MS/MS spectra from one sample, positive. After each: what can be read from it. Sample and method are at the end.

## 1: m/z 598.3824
strong (>30%): 401.287 [C22H41O6+]
medium (5-30%): 383.279 384.276 402.290
weak (<5%): 91.047 95.085 97.028 [C5H5O2+] 99.044 107.086 109.033 109.090 145.101 266.119 270.178 289.222 297.288 313.214 331.234 365.255 366.275 381.261 385.275 394.272 399.272 400.277 402.007 403.284 433.229 491.337 511.353 521.282 547.342 578.276 579.337 581.406 596.409
Annotation?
Likely formula C28H52O12 ([M+NH4]+, ion C28H56NO12+). (p = 0.94). Elutes at 22.4 min.

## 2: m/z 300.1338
strong (>30%): 255.110 [C15H15N2O2+] 283.104 [C16H15N2O3+] 300.134 [C16H18N3O3+ precursor]
medium (5-30%): 115.055 [C9H7+] 168.061 181.077 [C12H9N2+] 182.079 [C9H12NO3+] 256.114 284.106
weak (<5%): 91.044 95.041 105.077 111.084 119.949 126.082 131.108 132.041 142.048 148.109 155.094 166.084 194.006 195.084 206.074 209.104 225.097 252.082 253.047 255.006 264.087 265.087 267.325 281.079 282.951 285.117 298.125
Annotation?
Likely formula C16H17N3O3 ([M+H]+, ion C16H18N3O3+). (p = 0.93). Elutes at 6.3 min.

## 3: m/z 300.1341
strong (>30%): 130.065 [C9H8N+] 282.122 [C16H16N3O2+] 283.115 300.131 [C16H18N3O3+ precursor]
medium (5-30%): 103.047 113.067 131.071 132.043 [C8H6NO+] 146.059 [C9H8NO+] 284.119
weak (<5%): 87.040 96.043 98.054 99.053 104.038 114.067 115.046 118.074 125.071 127.072 128.051 133.076 139.082 140.048 155.083 167.087 184.144 185.079 254.115 256.164 265.091 266.142 270.119 272.135 281.086 298.152
Identity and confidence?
Likely formula C16H17N3O3 ([M+H]+, ion C16H18N3O3+). (p = 0.93). Elutes at 7.2 min.
Chance of each structure for C16H17N3O3 [M+H]+: O=C1C2CC3(O)c4ccccc4NC3N2C(=O)C2CCCN12 0.48; not listed 0.52

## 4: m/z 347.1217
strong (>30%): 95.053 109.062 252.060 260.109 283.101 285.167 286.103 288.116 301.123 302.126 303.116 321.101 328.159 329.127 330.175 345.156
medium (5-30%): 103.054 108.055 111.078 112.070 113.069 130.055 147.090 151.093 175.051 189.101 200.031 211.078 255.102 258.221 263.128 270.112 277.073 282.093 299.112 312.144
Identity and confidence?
Unknown. Elutes at 8.0 min.

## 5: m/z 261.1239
strong (>30%): 107.048 [C7H7O+]
medium (5-30%): 91.051 [C2H7N2O2+] 98.053 108.052 119.047 [C8H7O+] 136.075 [C8H10NO+] 261.122 [C14H17N2O3+ precursor]
weak (<5%): 92.051 96.047 99.061 103.052 104.043 113.071 [C5H9N2O+] 114.058 118.059 128.066 130.065 147.090 154.068 155.079 [C7H11N2O2+] 259.107
Annotation?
Level 3: C14H16N2O3 | [M+H]+ | cyclo(tyrosyl-prolyl) or isomer | O=C1C(Cc2ccc(O)cc2)N=C(O)C2CCCN12. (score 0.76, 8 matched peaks). Elutes at 5.7 min.

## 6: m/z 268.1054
strong (>30%): 136.061 [C5H6N5+]
medium (5-30%): 119.034 137.055 [C3H9N2O4+]
weak (<5%): 92.019 94.037 108.044 109.048 120.037 268.104 [C10H14N5O4+ precursor]
What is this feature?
Likely formula C10H13N5O4 ([M+H]+, ion C10H14N5O4+). (p = 1.00). Elutes at 2.0 min.
Chance of each structure for C10H13N5O4 [M+H]+: Adenosine, Nc1ncnc2c1ncn2C1OC(CO)C(O)C1O 0.30; Nc1ncnc2c1ncn2C(CO)OC(C=O)CO 0.05; 4-(6-aminopurin-9-yl)-2-(hydroxymethyl)oxolane-3,4-diol, Nc1ncnc2c1ncn2C1(O)COC(CO)C1O 0.05; 2-(hydroxymethyl)-5-(2-imino-1H-purin-9-yl)oxolane-3,4-diol, N=c1nc2c(c[nH]1)ncn2C1OC(CO)C(O)C1O 0.03; not listed 0.57

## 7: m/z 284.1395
strong (>30%): 130.063 [C9H8N+ indolylmethyl (quinolinium)]
medium (5-30%): 103.052 [C8H7+] 131.067 284.136 [C16H18N3O2+ precursor]
weak (<5%): 102.048 104.052 115.058 117.056 118.064 125.068 128.051 132.079 [C9H10N+] 146.054 267.113 268.107
What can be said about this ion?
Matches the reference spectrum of cyclo(L-Trp-L-Pro). Formula C16H17N3O2, ion [M+H]+, structure O=C1NC(Cc2c[nH]c3ccccc23)C(=O)N2CCCC12. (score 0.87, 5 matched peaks). Elutes at 9.3 min.

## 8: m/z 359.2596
strong (>30%): 109.063 [C7H9O+] 269.190 [C19H25O+] 341.247 [C23H33O2+] 359.258 [C23H35O3+ precursor]
medium (5-30%): 97.061 105.068 [C8H9+] 119.082 121.062 123.079 [C8H11O+] 131.086 [C10H11+] 145.100 [C11H13+] 270.192 287.200 [C19H27O2+] 323.239 [C23H31O+] 342.250
weak (<5%): 91.050 93.068 95.081 98.064 107.077 110.065 117.068 [C9H9+] 129.066 130.076 133.097 143.084 [C11H11+] 159.113 251.173 271.194 288.199 297.219 299.243 305.215 313.212 324.241 343.239
What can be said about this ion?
Composition C23H35O3+; not identified further. (p = 0.97). Elutes at 18.4 min.

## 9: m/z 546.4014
strong (>30%): 403.232 [C20H35O8+] 529.371 [C29H53O8+] 530.371 [C28H52NO8+] 546.396 [C29H56NO8+ precursor]
medium (5-30%): 121.063 [C8H9O+] 133.084 291.231 [C19H31O2+] 292.232 315.180 [C16H27O6+] 335.255 404.237 531.378
weak (<5%): 91.050 103.052 105.066 118.073 119.079 135.082 271.154 273.218 279.158 297.171 316.176 317.246 336.259 359.208 [C18H31O7+] 385.215 405.238 441.324 485.342
Annotation?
Composition C29H56NO8+; not identified further. (p = 0.92). Elutes at 25.3 min.

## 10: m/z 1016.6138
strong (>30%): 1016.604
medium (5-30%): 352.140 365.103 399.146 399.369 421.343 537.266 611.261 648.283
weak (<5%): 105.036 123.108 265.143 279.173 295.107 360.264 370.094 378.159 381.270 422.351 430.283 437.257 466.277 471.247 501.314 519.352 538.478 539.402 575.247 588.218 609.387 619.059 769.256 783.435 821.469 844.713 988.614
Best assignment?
Unassigned. Elutes at 21.7 min.

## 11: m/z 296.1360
strong (>30%): 121.050 164.093 296.135 [C12H18N5O4+ precursor]
medium (5-30%): 94.038 [C4H4N3+] 108.050 120.044 [C7H6NO+] 122.056 123.064 149.071 [C8H9N2O+] 165.097
weak (<5%): 96.052 106.048 110.071 119.034 124.063 133.045 135.070 137.081 150.079 152.036 162.078
Which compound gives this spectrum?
Neutral formula C12H17N5O4 ([M+H]+); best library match N6,N6-Dimethyladenosine, SMILES CN(C)c1ncnc2c1ncn2C1OC(CO)C(O)C1O. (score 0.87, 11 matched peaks). Elutes at 4.7 min.

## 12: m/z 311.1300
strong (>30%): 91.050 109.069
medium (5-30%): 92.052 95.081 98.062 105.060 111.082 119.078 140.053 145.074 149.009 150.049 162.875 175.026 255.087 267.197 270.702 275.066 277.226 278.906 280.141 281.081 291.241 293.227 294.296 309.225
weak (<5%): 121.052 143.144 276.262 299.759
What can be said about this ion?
Unknown. Elutes at 18.2 min.

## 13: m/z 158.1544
strong (>30%): 102.090 [C5H12NO+] 103.047
medium (5-30%): 103.875 128.975
Best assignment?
Likely formula C9H19NO ([M+H]+, ion C9H20NO+). (p = 0.91). Elutes at 16.3 min.

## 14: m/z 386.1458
strong (>30%): 136.062 [C5H6N5+] 386.149
medium (5-30%): 91.049 [C2H7N2O2+] 137.060 [C8H9O2+] 251.092
weak (<5%): 92.052 94.035 97.022 105.074 107.056 112.030 115.039 119.039 131.082 147.091 299.091 342.072 351.206 355.107 367.205 368.146 384.206
What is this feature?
Likely formula C18H19N5O5 ([M+H]+, ion C18H20N5O5+). (p = 0.97). Elutes at 9.7 min.
Chance of each structure for C18H19N5O5 [M+H]+: Cc1ccc(C(=O)OCC2OC(n3cnc4c(N)ncnc43)C(O)C2O)cc1 0.13; Nc1ncnc2c1ncn2C1OC(COC(=O)Cc2ccccc2)C(O)C1O 0.10; not listed 0.77

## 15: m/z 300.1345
strong (>30%): 130.064 [C9H8N+] 282.122 [C16H16N3O2+] 300.133 [C16H18N3O3+ precursor]
medium (5-30%): 103.053 [C8H7+] 104.048 [C7H6N+] 106.062 113.070 [C5H9N2O+] 128.048 [C9H6N+] 131.067 132.042 [C8H6NO+] 139.087 [C7H11N2O+] 146.057 [C4H8N3O3+] 157.075 [C10H9N2+] 158.063 254.127 [C15H16N3O+] 283.123
weak (<5%): 91.053 94.058 96.046 98.054 99.082 105.057 115.057 117.054 118.065 120.078 121.075 125.068 133.047 140.045 155.085 [C12H11+] 167.075 175.090 255.123 272.141 284.121
What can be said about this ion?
Likely formula C16H17N3O3 ([M+H]+, ion C16H18N3O3+). (p = 0.93). Elutes at 7.5 min.
Chance of each structure for C16H17N3O3 [M+H]+: O=C1C2CC3(O)c4ccccc4NC3N2C(=O)C2CCCN12 0.48; not listed 0.52

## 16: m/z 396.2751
strong (>30%): 269.189 [C19H25O+] 343.227 [C22H31O3+]
medium (5-30%): 145.102 [C11H13+] 270.193 297.221 [C21H29O+] 325.217 [C22H29O2+] 326.219 344.230 361.238 [C22H33O4+] 362.242
weak (<5%): 95.082 97.059 98.092 105.069 [C8H9+] 106.073 107.082 117.069 119.083 121.095 123.080 131.085 133.100 143.084 [C11H11+] 144.087 157.100 159.117 251.179 267.170 279.207 298.222 299.235 307.207 345.237 357.203 394.302
Annotation?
Likely formula C22H34O5 ([M+NH4]+, ion C22H38NO5+). (p = 0.92). Elutes at 14.4 min.
Chance of each structure for C22H34O5 [M+NH4]+: CC(C(=O)O)C1CCC2C3C(O)CC4CC(=O)CCC4(C)C3CC(O)C12C (in silico) 0.14; CC(C(=O)O)C1CCC2C3C(=O)CC4CC(O)CCC4(C)C3C(O)CC12C 0.12; not listed 0.74

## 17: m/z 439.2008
strong (>30%): 280.146 [C17H18N3O+] 308.138 [C18H18N3O2+]
medium (5-30%): 185.067 281.145 [C14H21N2O4+] 309.143
weak (<5%): 105.062 109.094 137.096 167.062 182.157 262.120 265.132 282.157 288.177 320.092 329.230 381.345 396.316 402.203 403.229 404.123 437.272
Which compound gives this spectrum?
Likely formula C23H26N4O5 ([M+H]+, ion C23H27N4O5+). (p = 0.92). Elutes at 16.3 min.

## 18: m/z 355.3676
strong (>30%): 324.323 [C21H42NO+] 355.369 [C22H47N2O+ precursor]
medium (5-30%): 325.329 338.340 [C22H44NO+] 339.335 [C21H43N2O+]
weak (<5%): 95.083 105.066 125.090 133.090 135.107 137.054 194.216 229.776 269.177 277.244 279.182 280.257 292.224 293.201 295.127 296.282 298.048 307.222 309.196 310.309 311.304 313.250 322.096 324.088 326.341 327.237 335.098 336.296 337.117 339.214 340.392
What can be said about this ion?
Likely formula C22H46N2O ([M+H]+, ion C22H47N2O+). (p = 0.97). Elutes at 21.8 min.

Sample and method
Organism: Bacteria (unidentified marine isolate)
Instrument: micrOTOF-Q II
Preparation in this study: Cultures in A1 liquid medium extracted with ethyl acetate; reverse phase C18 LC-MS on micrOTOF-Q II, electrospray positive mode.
Medium: A1 liquid medium
Material: bacterial culture extract
Extract: ethyl acetate
Insecticidal activity class: C
Method: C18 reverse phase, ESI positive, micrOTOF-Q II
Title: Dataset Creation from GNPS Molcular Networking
